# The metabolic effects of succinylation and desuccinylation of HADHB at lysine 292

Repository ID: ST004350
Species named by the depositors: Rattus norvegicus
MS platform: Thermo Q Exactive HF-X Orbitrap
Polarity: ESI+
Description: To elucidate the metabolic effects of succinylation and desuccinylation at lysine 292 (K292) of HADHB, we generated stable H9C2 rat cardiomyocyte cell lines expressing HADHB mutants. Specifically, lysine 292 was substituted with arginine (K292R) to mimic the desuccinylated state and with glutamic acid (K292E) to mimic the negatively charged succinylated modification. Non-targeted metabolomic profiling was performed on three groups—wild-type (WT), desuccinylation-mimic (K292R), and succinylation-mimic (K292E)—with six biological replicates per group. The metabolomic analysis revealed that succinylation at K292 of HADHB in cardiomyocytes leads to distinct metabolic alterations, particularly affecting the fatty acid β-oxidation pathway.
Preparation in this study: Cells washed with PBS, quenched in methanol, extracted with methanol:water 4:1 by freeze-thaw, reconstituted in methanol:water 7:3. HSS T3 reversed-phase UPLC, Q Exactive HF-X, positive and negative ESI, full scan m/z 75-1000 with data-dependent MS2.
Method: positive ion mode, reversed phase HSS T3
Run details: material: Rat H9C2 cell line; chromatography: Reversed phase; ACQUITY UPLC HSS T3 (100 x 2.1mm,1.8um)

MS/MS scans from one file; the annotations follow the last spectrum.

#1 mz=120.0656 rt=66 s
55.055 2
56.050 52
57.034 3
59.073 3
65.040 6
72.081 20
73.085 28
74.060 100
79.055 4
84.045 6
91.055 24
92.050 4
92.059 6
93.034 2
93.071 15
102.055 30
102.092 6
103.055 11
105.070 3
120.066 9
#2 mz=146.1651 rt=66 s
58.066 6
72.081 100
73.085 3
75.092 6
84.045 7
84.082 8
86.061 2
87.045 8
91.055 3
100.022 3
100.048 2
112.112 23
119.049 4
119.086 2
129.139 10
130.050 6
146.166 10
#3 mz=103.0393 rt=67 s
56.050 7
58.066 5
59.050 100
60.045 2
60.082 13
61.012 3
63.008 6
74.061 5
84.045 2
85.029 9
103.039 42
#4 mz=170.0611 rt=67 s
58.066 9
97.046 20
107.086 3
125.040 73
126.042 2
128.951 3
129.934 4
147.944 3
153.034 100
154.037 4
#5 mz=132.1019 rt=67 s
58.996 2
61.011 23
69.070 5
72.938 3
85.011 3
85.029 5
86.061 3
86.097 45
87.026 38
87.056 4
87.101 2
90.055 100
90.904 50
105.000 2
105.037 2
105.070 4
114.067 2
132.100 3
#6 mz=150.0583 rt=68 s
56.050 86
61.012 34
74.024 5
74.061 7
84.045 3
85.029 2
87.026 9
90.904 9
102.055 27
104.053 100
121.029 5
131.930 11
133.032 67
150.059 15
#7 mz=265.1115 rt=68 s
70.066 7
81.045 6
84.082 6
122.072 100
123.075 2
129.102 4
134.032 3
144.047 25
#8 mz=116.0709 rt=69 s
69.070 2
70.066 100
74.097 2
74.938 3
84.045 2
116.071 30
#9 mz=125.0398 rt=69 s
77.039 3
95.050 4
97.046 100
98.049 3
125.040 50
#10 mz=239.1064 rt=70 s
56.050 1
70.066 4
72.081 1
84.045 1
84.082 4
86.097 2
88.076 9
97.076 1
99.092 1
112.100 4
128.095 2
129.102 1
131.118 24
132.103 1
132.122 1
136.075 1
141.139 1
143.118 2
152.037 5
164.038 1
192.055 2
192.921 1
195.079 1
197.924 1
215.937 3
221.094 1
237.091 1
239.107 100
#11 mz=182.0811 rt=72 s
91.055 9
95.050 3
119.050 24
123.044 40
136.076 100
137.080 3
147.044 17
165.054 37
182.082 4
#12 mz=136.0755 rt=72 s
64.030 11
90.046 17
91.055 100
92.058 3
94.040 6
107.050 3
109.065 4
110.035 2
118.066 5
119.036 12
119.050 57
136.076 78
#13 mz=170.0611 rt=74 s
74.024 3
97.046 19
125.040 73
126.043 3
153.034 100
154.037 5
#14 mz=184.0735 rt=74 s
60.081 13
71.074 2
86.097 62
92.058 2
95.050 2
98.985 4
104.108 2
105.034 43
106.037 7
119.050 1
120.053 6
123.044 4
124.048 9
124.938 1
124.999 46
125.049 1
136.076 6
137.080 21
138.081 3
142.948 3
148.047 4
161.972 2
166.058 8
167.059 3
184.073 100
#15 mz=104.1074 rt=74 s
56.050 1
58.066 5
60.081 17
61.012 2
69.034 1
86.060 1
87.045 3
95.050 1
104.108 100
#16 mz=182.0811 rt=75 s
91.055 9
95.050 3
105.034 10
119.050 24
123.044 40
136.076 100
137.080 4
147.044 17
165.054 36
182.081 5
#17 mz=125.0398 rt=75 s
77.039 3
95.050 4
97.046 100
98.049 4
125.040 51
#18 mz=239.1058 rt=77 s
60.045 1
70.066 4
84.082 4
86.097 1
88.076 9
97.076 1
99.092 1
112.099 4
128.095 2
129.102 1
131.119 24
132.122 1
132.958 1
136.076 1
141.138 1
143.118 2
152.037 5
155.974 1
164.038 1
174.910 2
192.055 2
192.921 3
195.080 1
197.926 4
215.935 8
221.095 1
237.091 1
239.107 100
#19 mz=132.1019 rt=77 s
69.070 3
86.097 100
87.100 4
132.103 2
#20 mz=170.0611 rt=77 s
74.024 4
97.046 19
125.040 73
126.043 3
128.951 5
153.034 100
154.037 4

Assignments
1 (120.0656): Ion C4H10NO3+, likely [M+H]+ of C4H9NO3; structure open. Class: Carboxylic acids and derivatives.
Peaks:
56.050: C3H6N+ loss of CH2O2 + H2O
74.060: C3H8NO+ loss of CH2O2
84.045: C4H6NO+ loss of 2 H2O
102.055: C4H8NO2+ loss of H2O
120.066: C4H10NO3+ (precursor)
Ranked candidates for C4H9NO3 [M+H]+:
threonine, CC(O)C(N)C(=O)O 15%
other 85%
2 (146.1651): Neutral formula C7H19N3 ([M+H]+); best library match spermidine, SMILES NCCCCNCCCN.
Peaks:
58.066: C3H8N+ loss of C4H12N2
72.081: C4H10N+ (piece *CCCCN)
75.092: C3H11N2+ loss of C4H9N
129.139: C7H17N2+ loss of NH3
146.166: C7H20N3+ (precursor)
3 (103.0393): Ion C4H7O3+, likely [M+H]+ of C4H6O3; structure open.
Peaks:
59.050: C3H7O+ loss of CO2
63.008: CH3O3+ loss of C3H4
85.029: C4H5O2+ loss of H2O
103.039: C4H7O3+ (precursor)
Ranked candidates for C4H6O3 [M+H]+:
Propylene carbonate, CC1COC(=O)O1 13%
prop-2-enyl hydrogen carbonate, C=CCOC(=O)O 4%
4,4-dimethyl-1,3-dioxetan-2-one, CC1(C)OC(=O)O1 3%
other 80%
4 (170.0611): The ion is C8H9FNO2+. Confidence 1.00.
Peaks:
97.046: C6H6F+ loss of C2H3NO2
125.040: C7H6FO+ loss of CH3NO
153.034: C8H6FO2+ loss of NH3
5 (132.1019): Ion C6H14NO2+, likely [M+H]+ of C6H13NO2; structure open. Class: Carboxylic acids and derivatives.
Peaks:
69.070: C5H9+ loss of CH5NO2
86.097: C5H12N+ loss of CH2O2
90.055: C3H8NO2+ loss of C3H6
Ranked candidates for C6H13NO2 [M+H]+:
2-(propylamino)propanoic acid, CCCNC(C)C(=O)O 22%
2-(propan-2-ylamino)propanoic acid, CC(C)NC(C)C(=O)O 4%
other 74%
6 (150.0583): Methionine, C5H11NO2S, [M+H]+, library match (level 2). SMILES CSCCC(N)C(=O)O. (Organic acids and derivatives > Carboxylic acids and derivatives).
Peaks:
56.050: C3H6N+ loss of C2H6O2S
61.012: C2H5S+ loss of C3H7NO2
74.024: C2H4NO2+ loss of C3H8S
74.061: C3H8NO+ loss of C2H4OS
84.045: C4H6NO+ loss of CH6OS
85.029: C4H5O2+ loss of CH7NS
87.026: C4H7S+ loss of CH5NO2
102.055: C4H8NO2+ loss of CH4S
104.053: C4H10NS+ loss of CH2O2
133.032: C5H9O2S+ loss of NH3
150.059: C5H12NO2S+ (precursor)
7 (265.1115): The ion is C12H17N4OS+. Class: Diazines.
Peaks:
70.066: C4H8N+
81.045: C4H5N2+
84.082: C5H10N+
122.072: C6H8N3+
8 (116.0709): The ion is C5H10NO2+. Class: Carboxylic acids and derivatives. Possibly formed in the source.
Peaks:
70.066: C4H8N+ loss of CH2O2
116.071: C5H10NO2+ (precursor)
9 (125.0398): The ion is C7H6FO+. Possibly formed in the source. Confidence 0.98.
Peaks:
97.046: C6H6F+ loss of CO
125.040: C7H6FO+ (precursor)
10 (239.1064): Level 2: 4-(2-Hydroxyethyl)-1-piperazineethanesulfonic acid | C8H18N2O4S | [M+H]+ | O=S(=O)([O-])CCN1CC[NH+](CCO)CC1.
Peaks:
70.066: C4H8N+
84.082: C5H10N+
88.076: C4H10NO+
97.076: C5H9N2+
99.092: C5H11N2+
131.118: C6H15N2O+
143.118: C7H15N2O+ loss of CH4O3S
152.037: C4H10NO3S+ loss of C4H9NO
164.038: C5H10NO3S+ loss of C3H9NO
195.079: C6H15N2O3S+ loss of C2H4O
239.107: C8H19N2O4S+ (precursor)
11 (182.0811): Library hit: Tyrosine; C9H11NO3; [M+H]+; NC(Cc1ccc(O)cc1)C(=O)O.
Peaks:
91.055: C7H7+ loss of C2H5NO3
95.050: C6H7O+ loss of C3H5NO2
119.050: C8H7O+ loss of CH5NO2
123.044: C7H7O2+ loss of C2H5NO
136.076: C8H10NO+ loss of CH2O2
147.044: C9H7O2+ loss of H2O + NH3
182.082: C9H12NO3+ (precursor)
12 (136.0755): The ion is C8H10NO+. Possibly formed in the source. Confidence 1.00.
Peaks:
64.030: C5H4+•
90.046: C7H6+•
91.055: C7H7+ loss of CH3NO
109.065: C7H9O+ loss of HCN
118.066: C8H8N+ loss of H2O
119.050: C8H7O+ loss of NH3
136.076: C8H10NO+ (precursor)
13 (170.0611): The ion is C8H9FNO2+. Class: Carboxylic acids and derivatives. Confidence 1.00.
Peaks:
97.046: C6H6F+ loss of C2H3NO2
125.040: C7H6FO+ loss of CH3NO
153.034: C8H6FO2+ loss of NH3
14 (184.0735): The ion is C5H15NO4P+. Class: Organonitrogen compounds.
Peaks:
60.081: C3H10N+
86.097: C5H12N+ loss of H3PO4
98.985: H4O4P+ loss of C5H11N
124.999: C2H6O4P+ loss of C3H9N
184.073: C5H15NO4P+ (precursor)
15 (104.1074): C5H14NO, seen as [M]+; assigned to Choline, C[N+](C)(C)CCO. Class: Organonitrogen compounds.
Peaks:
56.050: C3H6N+ loss of C2H8O
58.066: C3H8N+ dimethyliminium
60.081: C3H10N+ protonated trimethylamine
104.108: C5H14NO+ (precursor)
Ranked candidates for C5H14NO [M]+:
Choline, C[N+](C)(C)CCO 93%
other 7%
16 (182.0811): [M+H]+, C9H11NO3, NC(Cc1ccc(O)cc1)C(=O)O, Tyrosine [level 2].
Peaks:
91.055: C7H7+ loss of C2H5NO3
95.050: C6H7O+ loss of C3H5NO2
119.050: C8H7O+ loss of CH5NO2
123.044: C7H7O2+ loss of C2H5NO
136.076: C8H10NO+ loss of CH2O2
147.044: C9H7O2+ loss of H2O + NH3
182.081: C9H12NO3+ (precursor)
17 (125.0398): The ion is C7H6FO+. Possibly formed in the source. Confidence 0.98.
Peaks:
97.046: C6H6F+ loss of CO
125.040: C7H6FO+ (precursor)
18 (239.1058): C8H18N2O4S, seen as [M+H]+; assigned to 4-(2-Hydroxyethyl)-1-piperazineethanesulfonic acid, O=S(=O)(O)CCN1CCN(CCO)CC1. Class: Diazinanes.
Peaks:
70.066: C4H8N+
84.082: C5H10N+
86.097: C5H12N+
88.076: C4H10NO+
129.102: C6H13N2O+ (piece *N1CCN(CCO)CC1)
131.119: C6H15N2O+ (piece *N1CCN(CCO)CC1)
143.118: C7H15N2O+ (piece *CN1CCN(CCO)CC1)
152.037: C4H10NO3S+ loss of C4H9NO
239.107: C8H19N2O4S+ (precursor)
Ranked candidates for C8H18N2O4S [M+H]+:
4-(2-Hydroxyethyl)-1-piperazineethanesulfonic acid, O=S(=O)(O)CCN1CCN(CCO)CC1 93%
other 7%
19 (132.1019): Ion C6H14NO2+, likely [M+H]+ of C6H13NO2; structure open. Class: Carboxylic acids and derivatives.
Peaks:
86.097: C5H12N+ loss of CH2O2
132.103: C6H14NO2+ (precursor)
Ranked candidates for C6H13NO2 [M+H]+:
2-(propylamino)propanoic acid, CCCNC(C)C(=O)O 10%
Leucine, CC(C)CC(N)C(=O)O 9%
other 81%
20 (170.0611): The ion is C8H9FNO2+. Class: Carboxylic acids and derivatives.
Peaks:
97.046: C6H6F+ loss of C2H3NO2
125.040: C7H6FO+ loss of CH3NO
153.034: C8H6FO2+ loss of NH3
